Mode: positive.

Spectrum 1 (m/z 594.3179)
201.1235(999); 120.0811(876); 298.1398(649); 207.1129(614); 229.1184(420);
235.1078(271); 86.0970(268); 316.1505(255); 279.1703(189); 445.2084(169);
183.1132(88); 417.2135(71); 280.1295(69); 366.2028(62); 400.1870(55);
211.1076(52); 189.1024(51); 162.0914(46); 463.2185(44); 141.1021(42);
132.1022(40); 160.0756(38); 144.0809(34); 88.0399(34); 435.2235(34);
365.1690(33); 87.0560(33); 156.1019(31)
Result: C28H44N5O9+; most likely C28H43N5O9 as [M+H]+. No structure assigned. Class: Polypeptides. It comes off at 4.0 min.
Peaks: m/z 463.2185 C22H31N4O7+ | m/z 445.2084 C22H29N4O6+ | m/z 400.1870 C21H26N3O5+ | m/z 366.2028 C18H28N3O5+ | m/z 316.1505 C13H22N3O6+ | m/z 298.1398 C13H20N3O5+ | m/z 280.1295 C13H18N3O4+ | m/z 279.1703 C15H23N2O3+ | m/z 235.1078 C12H15N2O3+ | m/z 229.1184 C10H17N2O4+ | m/z 211.1076 C10H15N2O3+ | m/z 207.1129 C11H15N2O2+ | m/z 201.1235 C9H17N2O3+ | m/z 189.1024 C11H13N2O+ | m/z 183.1132 C9H15N2O2+ | m/z 162.0914 C10H12NO+ | m/z 141.1021 C7H13N2O+ | m/z 120.0811 C8H10N+ | m/z 86.0970 C5H12N+

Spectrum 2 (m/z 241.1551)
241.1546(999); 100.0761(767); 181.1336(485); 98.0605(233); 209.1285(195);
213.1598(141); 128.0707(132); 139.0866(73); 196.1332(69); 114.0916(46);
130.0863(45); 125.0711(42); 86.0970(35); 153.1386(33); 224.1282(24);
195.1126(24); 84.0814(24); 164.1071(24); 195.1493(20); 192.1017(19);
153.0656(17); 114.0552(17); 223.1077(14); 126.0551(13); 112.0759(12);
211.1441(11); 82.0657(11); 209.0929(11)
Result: C12H21N2O3+; most likely C12H20N2O3 as [M+H]+. No structure assigned. Class: Carboxylic acids and derivatives. It comes off at 4.1 min.
Ranked candidates for C12H20N2O3 [M+H]+: Gallaecimonamide B, COC12CCCN1C(=O)C(CC(C)C)NC2=O, p=0.21 | Methylcordysinin A, COC1CCC2C(=O)NC(CC(C)C)C(=O)N12, p=0.13 | not listed, p=0.66
Peaks: m/z 241.1546 C12H21N2O3+ (precursor) | m/z 213.1598 C11H21N2O2+ (loss of CO) | m/z 209.1285 C11H17N2O2+ (loss of CH4O) | m/z 196.1332 C11H18NO2+ (loss of CH3NO) | m/z 181.1336 C10H17N2O+ (loss of C2H4O2) | m/z 153.1386 C9H17N2+ (loss of C3H4O3) | m/z 139.0866 C7H11N2O+ | m/z 130.0863 C6H12NO2+ | m/z 128.0707 C6H10NO2+ | m/z 125.0711 C6H9N2O+ | m/z 114.0916 C6H12NO+ | m/z 100.0761 C5H10NO+ | m/z 98.0605 C5H8NO+ | m/z 86.0970 C5H12N+

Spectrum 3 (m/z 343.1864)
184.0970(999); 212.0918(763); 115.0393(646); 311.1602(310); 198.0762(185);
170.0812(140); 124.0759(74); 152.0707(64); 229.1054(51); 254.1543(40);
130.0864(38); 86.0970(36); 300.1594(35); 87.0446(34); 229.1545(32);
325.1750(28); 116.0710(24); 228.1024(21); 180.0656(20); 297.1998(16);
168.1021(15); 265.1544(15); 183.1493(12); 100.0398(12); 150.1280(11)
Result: Ion formula C16H27N2O6+; adduct and structure open. It comes off at 4.1 min.
Peaks: m/z 311.1602 C15H23N2O5+ (loss of CH4O) | m/z 212.0918 C10H14NO4+ | m/z 198.0762 C9H12NO4+ | m/z 184.0970 C9H14NO3+ | m/z 170.0812 C8H12NO3+ | m/z 152.0707 C8H10NO2+ | m/z 124.0759 C7H10NO+ | m/z 115.0393 C5H7O3+

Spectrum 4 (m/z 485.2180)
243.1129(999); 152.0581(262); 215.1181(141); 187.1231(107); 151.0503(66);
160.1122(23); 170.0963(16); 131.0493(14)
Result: Ion formula C28H29N4O4+; adduct and structure open. It comes off at 4.2 min.
Peaks: m/z 243.1129 C14H15N2O2+ | m/z 215.1181 C13H15N2O+ | m/z 187.1231 C12H15N2+ | m/z 152.0581 C7H8N2O2+• | m/z 151.0503 C7H7N2O2+

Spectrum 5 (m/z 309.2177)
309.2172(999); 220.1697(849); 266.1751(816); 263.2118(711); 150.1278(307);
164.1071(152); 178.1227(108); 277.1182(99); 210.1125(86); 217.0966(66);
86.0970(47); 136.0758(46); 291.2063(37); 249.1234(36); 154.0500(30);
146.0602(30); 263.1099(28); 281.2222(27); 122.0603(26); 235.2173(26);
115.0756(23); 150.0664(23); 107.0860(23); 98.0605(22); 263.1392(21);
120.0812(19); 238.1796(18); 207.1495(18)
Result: C17H29N2O3+; most likely C17H28N2O3 as [M+H]+. No structure assigned. Class: Carboxylic acids and derivatives. It comes off at 4.0 min.
Peaks: m/z 309.2172 C17H29N2O3+ (precursor) | m/z 291.2063 C17H27N2O2+ (loss of H2O) | m/z 266.1751 C15H24NO3+ (loss of C2H5N) | m/z 263.2118 C16H27N2O+ (loss of CH2O2) | m/z 220.1697 C14H22NO+ (loss of C3H7NO2) | m/z 210.1125 C11H16NO3+ (loss of C6H13N) | m/z 178.1227 C11H16NO+ | m/z 164.1071 C10H14NO+ | m/z 150.1278 C10H16N+ | m/z 136.0758 C8H10NO+ | m/z 86.0970 C5H12N+

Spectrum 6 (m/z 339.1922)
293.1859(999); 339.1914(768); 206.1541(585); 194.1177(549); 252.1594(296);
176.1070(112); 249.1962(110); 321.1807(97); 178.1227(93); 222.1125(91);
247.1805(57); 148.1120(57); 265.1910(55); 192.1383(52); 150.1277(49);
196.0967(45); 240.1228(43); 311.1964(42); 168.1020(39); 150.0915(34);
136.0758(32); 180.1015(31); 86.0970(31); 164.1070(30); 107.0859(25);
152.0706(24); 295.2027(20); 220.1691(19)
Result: C17H27N2O5+; most likely C17H26N2O5 as [M+H]+. No structure assigned. It comes off at 4.1 min.
Peaks: m/z 339.1914 C17H27N2O5+ (precursor) | m/z 321.1807 C17H25N2O4+ (loss of H2O) | m/z 311.1964 C16H27N2O4+ (loss of CO) | m/z 293.1859 C16H25N2O3+ (loss of CH2O2) | m/z 265.1910 C15H25N2O2+ (loss of C2H2O3) | m/z 252.1594 C14H22NO3+ (loss of C3H5NO2) | m/z 249.1962 C15H25N2O+ (loss of C2H2O4) | m/z 247.1805 C15H23N2O+ (loss of C2H4O4) | m/z 240.1228 C12H18NO4+ (loss of C5H9NO) | m/z 222.1125 C12H16NO3+ | m/z 206.1541 C13H20NO+ | m/z 196.0967 C10H14NO3+ | m/z 194.1177 C11H16NO2+ | m/z 192.1383 C12H18NO+ | m/z 178.1227 C11H16NO+ | m/z 176.1070 C11H14NO+ | m/z 150.1277 C10H16N+ | m/z 148.1120 C10H14N+

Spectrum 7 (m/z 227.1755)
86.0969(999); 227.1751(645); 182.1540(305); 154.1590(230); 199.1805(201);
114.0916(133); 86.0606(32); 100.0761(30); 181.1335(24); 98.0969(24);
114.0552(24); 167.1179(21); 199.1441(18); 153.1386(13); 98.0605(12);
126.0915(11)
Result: Ion formula C12H23N2O2+; adduct and structure open. Class: Carboxylic acids and derivatives. It comes off at 4.2 min.
Peaks: m/z 227.1751 C12H23N2O2+ (precursor) | m/z 199.1805 C11H23N2O+ (loss of CO) | m/z 182.1540 C11H20NO+ (loss of CH3NO) | m/z 154.1590 C10H20N+ (loss of C2H3NO2) | m/z 114.0916 C6H12NO+ | m/z 86.0969 C5H12N+

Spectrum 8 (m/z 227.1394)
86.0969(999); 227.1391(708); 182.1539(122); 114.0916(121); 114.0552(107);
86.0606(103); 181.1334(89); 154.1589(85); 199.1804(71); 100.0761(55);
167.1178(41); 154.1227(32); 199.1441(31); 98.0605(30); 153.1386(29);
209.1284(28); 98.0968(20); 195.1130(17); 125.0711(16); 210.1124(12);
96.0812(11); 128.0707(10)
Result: Ion formula C11H19N2O3+; adduct and structure open. Class: Carboxylic acids and derivatives. It comes off at 3.9 min.
Peaks: m/z 227.1391 C11H19N2O3+ (precursor) | m/z 181.1334 C10H17N2O+ (loss of CH2O2) | m/z 167.1178 C9H15N2O+ (loss of C2H4O2) | m/z 114.0916 C6H12NO+ | m/z 114.0552 C5H8NO2+ | m/z 100.0761 C5H10NO+ | m/z 86.0969 C5H12N+ | m/z 86.0606 C4H8NO+

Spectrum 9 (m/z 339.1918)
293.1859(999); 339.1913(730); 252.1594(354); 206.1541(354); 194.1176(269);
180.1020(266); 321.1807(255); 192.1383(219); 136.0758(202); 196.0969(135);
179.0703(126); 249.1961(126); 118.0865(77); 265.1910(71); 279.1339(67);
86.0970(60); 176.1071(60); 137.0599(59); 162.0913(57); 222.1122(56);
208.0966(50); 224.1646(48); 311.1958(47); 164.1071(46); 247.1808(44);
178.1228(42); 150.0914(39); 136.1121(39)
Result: C17H27N2O5+; most likely C17H26N2O5 as [M+H]+. No structure assigned. Class: Carboxylic acids and derivatives. It comes off at 4.1 min.
Peaks: m/z 339.1913 C17H27N2O5+ (precursor) | m/z 321.1807 C17H25N2O4+ (loss of H2O) | m/z 311.1958 C16H27N2O4+ (loss of CO) | m/z 293.1859 C16H25N2O3+ (loss of CH2O2) | m/z 279.1339 C14H19N2O4+ (loss of C3H8O) | m/z 265.1910 C15H25N2O2+ (loss of C2H2O3) | m/z 252.1594 C14H22NO3+ (loss of C3H5NO2) | m/z 249.1961 C15H25N2O+ (loss of C2H2O4) | m/z 247.1808 C15H23N2O+ (loss of C2H4O4) | m/z 224.1646 C13H22NO2+ | m/z 222.1122 C12H16NO3+ | m/z 208.0966 C11H14NO3+ | m/z 206.1541 C13H20NO+ | m/z 196.0969 C10H14NO3+ | m/z 194.1176 C11H16NO2+ | m/z 192.1383 C12H18NO+ | m/z 180.1020 C10H14NO2+ | m/z 179.0703 C10H11O3+ | m/z 178.1228 C11H16NO+ | m/z 176.1071 C11H14NO+ | m/z 164.1071 C10H14NO+ | m/z 162.0913 C10H12NO+ | m/z 137.0599 C8H9O2+ | m/z 136.0758 C8H10NO+ | m/z 118.0865 C5H12NO2+ | m/z 86.0970 C5H12N+

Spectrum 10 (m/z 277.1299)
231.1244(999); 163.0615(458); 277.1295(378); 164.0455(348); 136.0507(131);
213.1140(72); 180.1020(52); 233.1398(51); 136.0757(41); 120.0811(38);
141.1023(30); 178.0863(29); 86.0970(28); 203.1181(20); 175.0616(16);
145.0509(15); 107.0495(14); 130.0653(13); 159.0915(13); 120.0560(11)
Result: Ion formula C13H17N4O3+; adduct and structure open. It comes off at 3.9 min.
Peaks: m/z 277.1295 C13H17N4O3+ (precursor) | m/z 233.1398 C12H17N4O+ (loss of CO2) | m/z 231.1244 C12H15N4O+ (loss of CH2O2) | m/z 213.1140 C12H13N4+ (loss of CH2O2 + H2O) | m/z 180.1020 C10H14NO2+ (loss of C3H3N3O) | m/z 164.0455 C7H6N3O2+ | m/z 163.0615 C7H7N4O+ | m/z 136.0757 C8H10NO+ | m/z 136.0507 C6H6N3O+

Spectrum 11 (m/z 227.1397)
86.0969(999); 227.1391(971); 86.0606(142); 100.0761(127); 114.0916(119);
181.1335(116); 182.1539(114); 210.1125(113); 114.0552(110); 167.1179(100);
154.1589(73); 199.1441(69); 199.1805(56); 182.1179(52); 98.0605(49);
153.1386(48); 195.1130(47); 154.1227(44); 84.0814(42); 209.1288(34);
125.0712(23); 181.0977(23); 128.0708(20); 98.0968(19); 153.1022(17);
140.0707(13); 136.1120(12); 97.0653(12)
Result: Ion formula C11H19N2O3+; adduct and structure open. Class: Carboxylic acids and derivatives. It comes off at 4.0 min.
Peaks: m/z 227.1391 C11H19N2O3+ (precursor) | m/z 210.1125 C11H16NO3+ (loss of NH3) | m/z 199.1441 C10H19N2O2+ (loss of CO) | m/z 195.1130 C10H15N2O2+ (loss of CH4O) | m/z 182.1179 C10H16NO2+ (loss of CH3NO) | m/z 181.1335 C10H17N2O+ (loss of CH2O2) | m/z 167.1179 C9H15N2O+ (loss of C2H4O2) | m/z 154.1227 C9H16NO+ (loss of C2H3NO2) | m/z 153.1386 C9H17N2+ (loss of C2H2O3) | m/z 114.0916 C6H12NO+ | m/z 114.0552 C5H8NO2+ | m/z 100.0761 C5H10NO+ | m/z 98.0605 C5H8NO+ | m/z 86.0969 C5H12N+ | m/z 86.0606 C4H8NO+ | m/z 84.0814 C5H10N+

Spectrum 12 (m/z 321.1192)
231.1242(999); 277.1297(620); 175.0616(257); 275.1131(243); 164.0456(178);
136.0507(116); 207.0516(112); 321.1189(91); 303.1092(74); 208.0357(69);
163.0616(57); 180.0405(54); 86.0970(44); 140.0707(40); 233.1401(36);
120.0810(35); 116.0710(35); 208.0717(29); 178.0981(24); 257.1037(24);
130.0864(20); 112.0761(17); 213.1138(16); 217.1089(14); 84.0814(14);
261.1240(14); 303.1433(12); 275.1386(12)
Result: C14H17N4O5+; most likely C14H16N4O5 as [M+H]+. No structure assigned. Class: Carboxylic acids and derivatives. It comes off at 4.0 min.
Peaks: m/z 321.1189 C14H17N4O5+ (precursor) | m/z 303.1092 C14H15N4O4+ (loss of H2O) | m/z 277.1297 C13H17N4O3+ (loss of CO2) | m/z 275.1131 C13H15N4O3+ (loss of CH2O2) | m/z 231.1242 C12H15N4O+ (loss of C2H2O4) | m/z 208.0357 C8H6N3O4+ | m/z 207.0516 C8H7N4O3+ | m/z 180.0405 C7H6N3O3+ | m/z 175.0616 C8H7N4O+ | m/z 164.0456 C7H6N3O2+ | m/z 163.0616 C7H7N4O+ | m/z 140.0707 C7H10NO2+ | m/z 136.0507 C6H6N3O+ | m/z 86.0970 C5H12N+

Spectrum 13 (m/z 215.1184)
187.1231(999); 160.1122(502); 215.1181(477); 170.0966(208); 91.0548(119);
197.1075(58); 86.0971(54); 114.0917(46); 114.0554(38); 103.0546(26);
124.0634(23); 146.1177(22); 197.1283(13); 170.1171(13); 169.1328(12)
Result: Ion formula C13H15N2O+; adduct and structure open. It comes off at 4.0 min.
Peaks: m/z 215.1181 C13H15N2O+ (precursor) | m/z 197.1075 C13H13N2+ (loss of H2O) | m/z 187.1231 C12H15N2+ (loss of CO) | m/z 170.0966 C12H12N+ (loss of CH3NO) | m/z 160.1122 C11H14N+ (loss of C2HNO) | m/z 91.0548 C7H7+

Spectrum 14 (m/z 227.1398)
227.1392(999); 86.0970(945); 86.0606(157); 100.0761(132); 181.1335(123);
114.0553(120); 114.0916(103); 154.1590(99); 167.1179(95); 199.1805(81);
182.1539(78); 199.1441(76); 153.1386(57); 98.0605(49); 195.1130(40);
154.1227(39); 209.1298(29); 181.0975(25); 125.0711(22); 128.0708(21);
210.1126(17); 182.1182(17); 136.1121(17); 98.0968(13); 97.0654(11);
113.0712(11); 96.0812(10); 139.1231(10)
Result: C11H19N2O3+; most likely C11H18N2O3 as [M+H]+. No structure assigned. Class: Carboxylic acids and derivatives. It comes off at 4.1 min.
Ranked candidates for C11H18N2O3 [M+H]+: cyclo(L-Leu-L-4-Hyp), CC(C)CC1NC(=O)C2CC(O)CN2C1=O, p=0.15 | CC(C)CC1NC(=O)C2C(O)CCN2C1=O, p=0.11 | CCC(C)C1NC(=O)C2CC(O)CN2C1=O, p=0.06 | CCC(C)C1NC(=O)C2C(O)CCN2C1=O, p=0.04 | CC(C)CC1N=C(O)C2CCC(O)N2C1=O, p=0.03 | not listed, p=0.61
Peaks: m/z 227.1392 C11H19N2O3+ (precursor) | m/z 199.1441 C10H19N2O2+ (loss of CO) | m/z 195.1130 C10H15N2O2+ (loss of CH4O) | m/z 181.1335 C10H17N2O+ (loss of CH2O2) | m/z 167.1179 C9H15N2O+ (loss of C2H4O2) | m/z 154.1227 C9H16NO+ (loss of C2H3NO2) | m/z 153.1386 C9H17N2+ (loss of C2H2O3) | m/z 114.0916 C6H12NO+ | m/z 114.0553 C5H8NO2+ | m/z 100.0761 C5H10NO+ | m/z 98.0605 C5H8NO+ | m/z 86.0970 C5H12N+ | m/z 86.0606 C4H8NO+

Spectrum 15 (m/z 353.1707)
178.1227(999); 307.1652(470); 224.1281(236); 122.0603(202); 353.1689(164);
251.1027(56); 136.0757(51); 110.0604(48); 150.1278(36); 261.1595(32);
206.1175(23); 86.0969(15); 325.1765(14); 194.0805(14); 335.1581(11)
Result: C17H25N2O6+; most likely C17H24N2O6 as [M+H]+. No structure assigned. Class: Carboxylic acids and derivatives. It comes off at 3.9 min.
Peaks: m/z 353.1689 C17H25N2O6+ (precursor) | m/z 307.1652 C16H23N2O4+ (loss of CH2O2) | m/z 251.1027 C12H15N2O4+ | m/z 224.1281 C12H18NO3+ | m/z 178.1227 C11H16NO+ | m/z 136.0757 C8H10NO+ | m/z 122.0603 C7H8NO+ | m/z 110.0604 C6H8NO+

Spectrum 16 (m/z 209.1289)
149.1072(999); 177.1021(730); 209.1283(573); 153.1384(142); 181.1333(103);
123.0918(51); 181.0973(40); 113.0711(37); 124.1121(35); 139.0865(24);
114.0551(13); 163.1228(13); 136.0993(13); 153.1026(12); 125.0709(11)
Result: Ion formula probably C11H17N2O2+. It comes off at 4.0 min.
Peaks: m/z 209.1283 C11H17N2O2+ (precursor) | m/z 181.1333 C10H17N2O+ (loss of CO) | m/z 177.1021 C10H13N2O+ (loss of CH4O) | m/z 153.1384 C9H17N2+ (loss of C2O2) | m/z 149.1072 C9H13N2+ (loss of C2H4O2) | m/z 123.0918 C7H11N2+ (loss of C4H6O2)

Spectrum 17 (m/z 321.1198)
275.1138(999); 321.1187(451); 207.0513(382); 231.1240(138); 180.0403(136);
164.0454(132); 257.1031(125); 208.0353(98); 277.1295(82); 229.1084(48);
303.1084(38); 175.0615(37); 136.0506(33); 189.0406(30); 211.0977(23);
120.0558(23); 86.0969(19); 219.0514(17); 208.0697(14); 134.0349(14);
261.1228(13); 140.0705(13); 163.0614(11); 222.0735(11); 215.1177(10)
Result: C14H17N4O5+; most likely C14H16N4O5 as [M+H]+. No structure assigned. It comes off at 4.1 min.
Peaks: m/z 321.1187 C14H17N4O5+ (precursor) | m/z 277.1295 C13H17N4O3+ (loss of CO2) | m/z 275.1138 C13H15N4O3+ (loss of CH2O2) | m/z 257.1031 C13H13N4O2+ (loss of CH2O2 + H2O) | m/z 231.1240 C12H15N4O+ (loss of C2H2O4) | m/z 208.0353 C8H6N3O4+ | m/z 207.0513 C8H7N4O3+ | m/z 180.0403 C7H6N3O3+ | m/z 164.0454 C7H6N3O2+

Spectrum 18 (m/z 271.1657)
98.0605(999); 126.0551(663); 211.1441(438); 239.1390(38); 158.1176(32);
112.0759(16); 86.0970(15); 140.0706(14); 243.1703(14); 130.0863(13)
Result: Ion formula probably C13H23N2O4+. Another ion of the same compound would help confirm this. It comes off at 4.1 min.
Peaks: m/z 211.1441 C11H19N2O2+ (loss of C2H4O2) | m/z 126.0551 C6H8NO2+ | m/z 98.0605 C5H8NO+

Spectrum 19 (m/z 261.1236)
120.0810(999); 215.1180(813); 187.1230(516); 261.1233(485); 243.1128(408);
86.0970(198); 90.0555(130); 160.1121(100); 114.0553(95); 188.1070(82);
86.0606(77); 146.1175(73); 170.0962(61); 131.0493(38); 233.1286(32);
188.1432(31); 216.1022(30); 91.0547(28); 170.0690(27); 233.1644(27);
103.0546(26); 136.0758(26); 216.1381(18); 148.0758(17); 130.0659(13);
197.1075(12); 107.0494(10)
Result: Ion formula C14H17N2O3+; adduct and structure open. Class: Carboxylic acids and derivatives. It comes off at 4.2 min.
Peaks: m/z 261.1233 C14H17N2O3+ (precursor) | m/z 243.1128 C14H15N2O2+ (loss of H2O) | m/z 215.1180 C13H15N2O+ (loss of CH2O2) | m/z 188.1070 C12H14NO+ (loss of C2H3NO2) | m/z 187.1230 C12H15N2+ (loss of C2H2O3) | m/z 170.0962 C12H12N+ (loss of C2H5NO3) | m/z 160.1121 C11H14N+ | m/z 120.0810 C8H10N+ | m/z 114.0553 C5H8NO2+ | m/z 90.0555 C3H8NO2+ | m/z 86.0970 C5H12N+ | m/z 86.0606 C4H8NO+

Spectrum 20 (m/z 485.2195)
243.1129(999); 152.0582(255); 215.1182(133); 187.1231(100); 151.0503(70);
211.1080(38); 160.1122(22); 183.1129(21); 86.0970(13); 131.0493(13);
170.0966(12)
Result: Ion formula C28H29N4O4+; adduct and structure open. It comes off at 4.0 min.
Peaks: m/z 243.1129 C14H15N2O2+ | m/z 215.1182 C13H15N2O+ | m/z 187.1231 C12H15N2+ | m/z 152.0582 C7H8N2O2+• | m/z 151.0503 C7H7N2O2+

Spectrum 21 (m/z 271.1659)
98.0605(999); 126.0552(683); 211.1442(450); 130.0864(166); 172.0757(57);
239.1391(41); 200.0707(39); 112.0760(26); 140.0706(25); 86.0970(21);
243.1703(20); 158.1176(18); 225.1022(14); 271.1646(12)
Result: Ion formula probably C13H23N2O4+. Another ion of the same compound would help confirm this. It comes off at 4.2 min.
Peaks: m/z 271.1646 C13H23N2O4+ (precursor) | m/z 239.1391 C12H19N2O3+ (loss of CH4O) | m/z 211.1442 C11H19N2O2+ (loss of C2H4O2) | m/z 172.0757 C11H10NO+ (loss of C2H13NO3) | m/z 130.0864 C6H12NO2+ | m/z 126.0552 C6H8NO2+ | m/z 98.0605 C5H8NO+

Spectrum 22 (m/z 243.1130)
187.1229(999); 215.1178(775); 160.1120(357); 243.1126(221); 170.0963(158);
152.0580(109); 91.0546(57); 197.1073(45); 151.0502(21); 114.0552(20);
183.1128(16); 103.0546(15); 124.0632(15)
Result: Ion formula C14H15N2O2+; adduct and structure open. It comes off at 4.2 min.
Peaks: m/z 243.1126 C14H15N2O2+ (precursor) | m/z 215.1178 C13H15N2O+ (loss of CO) | m/z 197.1073 C13H13N2+ (loss of CH2O2) | m/z 187.1229 C12H15N2+ (loss of C2O2) | m/z 170.0963 C12H12N+ (loss of C2H3NO2) | m/z 160.1120 C11H14N+ (loss of C3HNO2) | m/z 152.0580 C7H8N2O2+• | m/z 91.0546 C7H7+

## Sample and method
Organism: Alteromonas
MS platform: Q Exactive
Preparation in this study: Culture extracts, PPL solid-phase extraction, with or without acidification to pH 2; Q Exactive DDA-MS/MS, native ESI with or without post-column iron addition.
Medium: iron-supplemented medium
Extract: PPL SPE, acidified to pH 2
Genotype: wild type
Method: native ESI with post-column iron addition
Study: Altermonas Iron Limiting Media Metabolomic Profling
